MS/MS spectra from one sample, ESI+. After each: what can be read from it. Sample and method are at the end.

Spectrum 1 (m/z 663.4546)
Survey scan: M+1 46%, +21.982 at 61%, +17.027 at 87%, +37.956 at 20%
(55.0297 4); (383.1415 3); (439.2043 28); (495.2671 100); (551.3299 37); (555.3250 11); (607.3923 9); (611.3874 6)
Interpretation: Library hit: Tris(2,4-di-tert-butylphenyl)phosphate; C42H63O4P; [M+H]+; CC(C)(C)c1cc(C(C)(C)C)ccc1OP(=O)(Oc1ccc(C(C)(C)C)cc1C(C)(C)C)Oc1ccc(C(C)(C)C)cc1C(C)(C)C. Belongs to Organic phosphoric acids and derivatives. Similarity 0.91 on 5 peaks. tR 11.6 min. Energy setting: 27.5.
Assigned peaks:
  607.3923 C38H56O4P+
  551.3299 C34H48O4P+
  495.2671 C30H40O4P+
  439.2043 C26H32O4P+
  383.1415 C22H24O4P+

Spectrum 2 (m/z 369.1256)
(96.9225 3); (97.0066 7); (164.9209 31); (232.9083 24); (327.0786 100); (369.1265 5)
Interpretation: Likely formula C21H21O4P ([M+H]+, ion C21H22O4P+). Likely class: Organic phosphoric acids and derivatives. tR 11.8 min. Energy setting: 27.5.
Assigned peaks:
  369.1265 precursor
  327.0786 C18H16O4P+
Ranked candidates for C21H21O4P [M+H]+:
  24% 2-Isopropylphenyl diphenyl phosphate, CC(C)c1ccccc1OP(=O)(Oc1ccccc1)Oc1ccccc1
  7% diphenyl (4-propan-2-ylphenyl) phosphate, CC(C)c1ccc(OP(=O)(Oc2ccccc2)Oc2ccccc2)cc1
  69% other

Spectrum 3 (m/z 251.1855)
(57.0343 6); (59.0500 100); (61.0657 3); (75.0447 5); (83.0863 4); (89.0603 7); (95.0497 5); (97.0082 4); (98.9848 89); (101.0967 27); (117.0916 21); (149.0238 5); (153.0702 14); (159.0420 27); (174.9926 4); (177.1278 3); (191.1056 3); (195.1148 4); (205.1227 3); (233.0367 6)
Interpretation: Likely formula C12H26O5 ([M+H]+, ion C12H27O5+). Likely class: Organooxygen compounds. tR 11.6 min. Energy setting: 27.5.
Assigned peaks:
  117.0916 C6H13O2+
  101.0967 C6H13O+
  95.0497 C6H7O+
  89.0603 C4H9O2+
  83.0863 C6H11+
  75.0447 C3H7O2+
  59.0500 C3H7O+
  57.0343 C3H5O+
Ranked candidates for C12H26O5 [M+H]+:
  31% Tetrapropylene glycol, CC(O)COC(C)COC(C)COC(C)CO
  6% 1-[2-[2-(2-hydroxypropoxy)propoxy]propoxy]propan-2-ol, CC(O)COCC(C)OCC(C)OCC(C)O
  5% 3-[3-[3-(3-hydroxypropoxy)propoxy]propoxy]propan-1-ol, OCCCOCCCOCCCOCCCO
  3% CC(O)COC(C)COCC(C)OCC(C)O
  55% other

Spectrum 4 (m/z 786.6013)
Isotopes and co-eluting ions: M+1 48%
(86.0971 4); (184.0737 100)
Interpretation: Ion formula C44H85NO8P+; adduct and structure open. Likely class: Glycerophospholipids. tR 11.7 min. Energy setting: 27.5.
Assigned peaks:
  184.0737 C5H15NO4P+
  86.0971 C5H12N+

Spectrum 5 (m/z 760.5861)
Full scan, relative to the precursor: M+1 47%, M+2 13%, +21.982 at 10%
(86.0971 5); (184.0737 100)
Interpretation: Likely formula C42H82NO8P ([M+H]+, ion C42H83NO8P+). Likely class: Glycerophospholipids. tR 11.6 min. Energy setting: 27.5.
Assigned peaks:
  184.0737 C5H15NO4P+
  86.0971 C5H12N+

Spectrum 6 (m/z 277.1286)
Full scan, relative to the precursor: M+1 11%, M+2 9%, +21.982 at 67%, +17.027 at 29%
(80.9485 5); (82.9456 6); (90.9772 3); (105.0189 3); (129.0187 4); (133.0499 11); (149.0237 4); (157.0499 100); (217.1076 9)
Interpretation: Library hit: Triethyl citrate; C12H20O7; [M+H]+; CCOC(=O)CC(O)(CC(=O)OCC)C(=O)OCC. (Organic acids and derivatives > Carboxylic acids and derivatives). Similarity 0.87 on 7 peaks. tR 11.7 min. Energy setting: 27.5.
Assigned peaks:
  157.0499 C7H9O4+
  133.0499 C5H9O4+
  129.0187 C5H5O4+
  105.0189 C3H5O4+

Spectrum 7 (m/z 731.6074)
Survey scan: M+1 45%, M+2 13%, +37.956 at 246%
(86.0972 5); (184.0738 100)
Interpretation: [M+H]+ of SM 36:1;O2, C41H83N2O6P (rule-based lipid annotation). tR 11.6 min. Energy setting: 27.5.
Assigned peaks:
  184.0738 C5H15NO4P+
  86.0972 C5H12N+

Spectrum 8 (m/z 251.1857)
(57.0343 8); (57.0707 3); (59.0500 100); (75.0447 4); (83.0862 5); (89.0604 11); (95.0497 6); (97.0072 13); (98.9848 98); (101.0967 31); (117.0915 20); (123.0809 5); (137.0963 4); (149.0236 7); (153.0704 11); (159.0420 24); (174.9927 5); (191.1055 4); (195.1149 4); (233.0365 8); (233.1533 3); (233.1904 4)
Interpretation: Likely formula C12H26O5 ([M+H]+, ion C12H27O5+). Likely class: Organooxygen compounds. tR 11.7 min. Energy setting: 27.5.
Assigned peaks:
  123.0809 C8H11O+
  117.0915 C6H13O2+
  101.0967 C6H13O+
  95.0497 C6H7O+
  89.0604 C4H9O2+
  83.0862 C6H11+
  75.0447 C3H7O2+
  59.0500 C3H7O+
  57.0343 C3H5O+
Ranked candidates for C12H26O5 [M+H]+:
  31% Tetrapropylene glycol, CC(O)COC(C)COC(C)COC(C)CO
  6% 1-[2-[2-(2-hydroxypropoxy)propoxy]propoxy]propan-2-ol, CC(O)COCC(C)OCC(C)OCC(C)O
  5% 3-[3-[3-(3-hydroxypropoxy)propoxy]propoxy]propan-1-ol, OCCCOCCCOCCCOCCCO
  3% CC(O)COC(C)COCC(C)OCC(C)O
  55% other

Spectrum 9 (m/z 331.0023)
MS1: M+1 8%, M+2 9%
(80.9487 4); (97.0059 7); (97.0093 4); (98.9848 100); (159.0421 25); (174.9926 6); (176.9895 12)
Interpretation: Unassigned. tR 11.6 min. Energy setting: 27.5.

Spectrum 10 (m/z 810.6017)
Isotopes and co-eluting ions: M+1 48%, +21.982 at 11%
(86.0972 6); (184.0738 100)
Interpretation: phosphatidylcholine; PC 38:4; C46H84NO8P; [M+H]+. tR 11.7 min. Energy setting: 27.5.
Assigned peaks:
  184.0738 C5H15NO4P+
  86.0972 C5H12N+

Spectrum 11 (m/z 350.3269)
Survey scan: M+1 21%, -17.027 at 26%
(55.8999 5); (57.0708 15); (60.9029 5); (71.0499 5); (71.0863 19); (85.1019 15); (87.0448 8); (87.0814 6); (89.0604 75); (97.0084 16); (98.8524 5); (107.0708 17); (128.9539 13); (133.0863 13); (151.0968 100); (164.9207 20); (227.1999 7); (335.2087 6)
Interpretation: Likely formula C19H40O4 ([M+NH4]+, ion C19H44NO4+). Likely class: Organooxygen compounds. tR 11.8 min. Energy setting: 27.5.
Assigned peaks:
  151.0968 C6H15O4+
  107.0708 C4H11O3+
  87.0814 C5H11O+
  87.0448 C4H7O2+
  85.1019 C6H13+
  71.0863 C5H11+
  71.0499 C4H7O+
  57.0708 C4H9+
Ranked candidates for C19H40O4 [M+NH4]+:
  49% 2-[2-(2-tridecoxyethoxy)ethoxy]ethanol, CCCCCCCCCCCCCOCCOCCOCCO
  5% 2-[2-(2-tridecan-2-yloxyethoxy)ethoxy]ethanol, CCCCCCCCCCCC(C)OCCOCCOCCO
  46% other

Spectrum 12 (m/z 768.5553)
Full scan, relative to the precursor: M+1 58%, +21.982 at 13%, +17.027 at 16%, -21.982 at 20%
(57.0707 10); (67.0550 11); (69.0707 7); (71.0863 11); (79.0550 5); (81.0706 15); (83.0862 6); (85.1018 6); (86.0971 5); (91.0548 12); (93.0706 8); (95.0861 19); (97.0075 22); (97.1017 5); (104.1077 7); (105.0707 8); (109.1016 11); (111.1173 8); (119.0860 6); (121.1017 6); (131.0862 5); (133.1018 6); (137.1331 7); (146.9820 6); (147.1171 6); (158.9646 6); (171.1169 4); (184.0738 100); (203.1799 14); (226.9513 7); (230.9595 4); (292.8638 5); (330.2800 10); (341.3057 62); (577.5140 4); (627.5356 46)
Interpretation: Ion formula C43H79NO8P+; adduct and structure open. Likely class: Glycerophospholipids. tR 11.8 min. Energy setting: 27.5.
Assigned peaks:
  627.5356 C41H71O4+
  341.3057 C21H41O3+
  330.2800 C22H36NO+
  203.1799 C15H23+
  184.0738 C5H15NO4P+
  171.1169 C13H15+
  147.1171 C11H15+
  137.1331 C10H17+
  133.1018 C10H13+
  131.0862 C10H11+
  121.1017 C9H13+
  119.0860 C9H11+
  111.1173 C8H15+
  109.1016 C8H13+
  105.0707 C8H9+
  104.1077 C5H14NO+
  97.1017 C7H13+
  95.0861 C7H11+
  93.0706 C7H9+
  91.0548 C7H7+
  86.0971 C5H12N+
  85.1018 C6H13+
  83.0862 C6H11+
  81.0706 C6H9+
  79.0550 C6H7+
  71.0863 C5H11+
  69.0707 C5H9+
  67.0550 C5H7+
  57.0707 C4H9+

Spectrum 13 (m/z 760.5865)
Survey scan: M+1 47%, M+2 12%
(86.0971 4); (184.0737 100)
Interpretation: Likely formula C42H82NO8P ([M+H]+, ion C42H83NO8P+). Likely class: Glycerophospholipids. tR 11.8 min. Energy setting: 27.5.
Assigned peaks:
  184.0737 C5H15NO4P+
  86.0971 C5H12N+

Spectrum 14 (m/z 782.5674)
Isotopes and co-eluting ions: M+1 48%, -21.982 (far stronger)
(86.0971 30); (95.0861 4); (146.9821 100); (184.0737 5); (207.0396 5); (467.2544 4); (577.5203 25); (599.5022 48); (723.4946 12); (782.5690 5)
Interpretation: Ion formula C42H82NNaO8P+; adduct and structure open. Likely class: Glycerophospholipids. tR 11.7 min. Energy setting: 27.5.
Assigned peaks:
  782.5690 precursor
  723.4946 C39H73NaO8P+
  599.5022 C37H68NaO4+
  577.5203 C37H69O4+
  207.0396 C5H13NaO5P+
  146.9821 C2H5NaO4P+
  86.0971 C5H12N+

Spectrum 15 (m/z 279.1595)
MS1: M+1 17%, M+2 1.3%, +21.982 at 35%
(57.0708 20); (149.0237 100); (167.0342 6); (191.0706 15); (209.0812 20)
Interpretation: Likely formula C16H22O4 ([M+H]+, ion C16H23O4+). Likely class: Benzene and substituted derivatives. tR 11.7 min. Energy setting: 27.5.
Assigned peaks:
  209.0812 C11H13O4+
  191.0706 C11H11O3+
  167.0342 C8H7O4+
  149.0237 C8H5O3+
  57.0708 C4H9+
Ranked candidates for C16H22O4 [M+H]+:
  6% 2-O-pentan-2-yl 1-O-propyl benzene-1,2-dicarboxylate, CCCOC(=O)c1ccccc1C(=O)OC(C)CCC
  4% Dibutyl phthalate, CCCCOC(=O)c1ccccc1C(=O)OCCCC
  3% Diisobutyl phthalate, CC(C)COC(=O)c1ccccc1C(=O)OCC(C)C
  87% other

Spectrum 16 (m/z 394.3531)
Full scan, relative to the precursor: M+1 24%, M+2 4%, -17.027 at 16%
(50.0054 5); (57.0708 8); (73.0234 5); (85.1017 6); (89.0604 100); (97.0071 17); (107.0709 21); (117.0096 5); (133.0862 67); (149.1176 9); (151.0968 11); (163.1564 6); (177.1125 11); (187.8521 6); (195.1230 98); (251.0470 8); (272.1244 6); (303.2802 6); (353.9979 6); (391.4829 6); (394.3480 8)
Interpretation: Likely formula C21H44O5 ([M+NH4]+, ion C21H48NO5+). Likely class: Organooxygen compounds. tR 11.7 min. Energy setting: 27.5.
Assigned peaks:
  195.1230 C8H19O5+
  151.0968 C6H15O4+
  149.1176 C7H17O3+
  107.0709 C4H11O3+
  85.1017 C6H13+
  57.0708 C4H9+
Ranked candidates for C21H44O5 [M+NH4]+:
  13% 2-[2-[2-(2-tridecoxyethoxy)ethoxy]ethoxy]ethanol, CCCCCCCCCCCCCOCCOCCOCCOCCO
  6% 2-[2-[2-(2-tridecan-7-yloxyethoxy)ethoxy]ethoxy]ethanol, CCCCCCC(CCCCCC)OCCOCCOCCOCCO
  4% CCCCCCCCCCCC(C)OCCOCCOCCOCCO (in silico)
  77% other

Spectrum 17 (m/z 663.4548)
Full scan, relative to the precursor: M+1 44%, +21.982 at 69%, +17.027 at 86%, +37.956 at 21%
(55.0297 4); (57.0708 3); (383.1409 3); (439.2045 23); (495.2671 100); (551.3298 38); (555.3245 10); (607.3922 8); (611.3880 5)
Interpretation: Neutral formula C42H63O4P ([M+H]+); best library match Tris(2,4-di-tert-butylphenyl)phosphate, SMILES CC(C)(C)c1ccc(OP(=O)(Oc2ccc(C(C)(C)C)cc2C(C)(C)C)Oc2ccc(C(C)(C)C)cc2C(C)(C)C)c(C(C)(C)C)c1. Class: Organic acids and derivatives > Organic phosphoric acids and derivatives. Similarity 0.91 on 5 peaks. tR 11.8 min. Energy setting: 27.5.
Assigned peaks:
  607.3922 C38H56O4P+
  551.3298 C34H48O4P+
  495.2671 C30H40O4P+
  439.2045 C26H32O4P+
  383.1409 C22H24O4P+

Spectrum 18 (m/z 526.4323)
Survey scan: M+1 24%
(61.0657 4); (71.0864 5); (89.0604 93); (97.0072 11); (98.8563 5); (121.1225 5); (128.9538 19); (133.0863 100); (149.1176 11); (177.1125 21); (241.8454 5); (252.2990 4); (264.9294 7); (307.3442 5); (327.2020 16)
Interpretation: Likely formula C27H56O8 ([M+NH4]+, ion C27H60NO8+). Likely class: Organooxygen compounds. tR 11.7 min. Energy setting: 27.5.
Assigned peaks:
  327.2020 C14H31O8+
  149.1176 C7H17O3+
  71.0864 C5H11+
Ranked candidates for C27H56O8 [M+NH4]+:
  27% CCCCCCCCCCCCCOCCOCCOCCOCCOCCOCCOCCO
  7% CC(C)CCCCCCCCCCOCCOCCOCCOCCOCCOCCOCCO
  4% CCCCCCCCCCCC(C)OCCOCCOCCOCCOCCOCCOCCO (in silico)
  62% other

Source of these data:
Sample origin: Homo sapiens
Acquired on: Thermo Q Exactive Orbitrap
Strain: TERT-hWA
Material: Adipocyte spheroids
Treatment: adipogenic differentiation cocktail
Time: day 19
Extract: ACN phase
Method: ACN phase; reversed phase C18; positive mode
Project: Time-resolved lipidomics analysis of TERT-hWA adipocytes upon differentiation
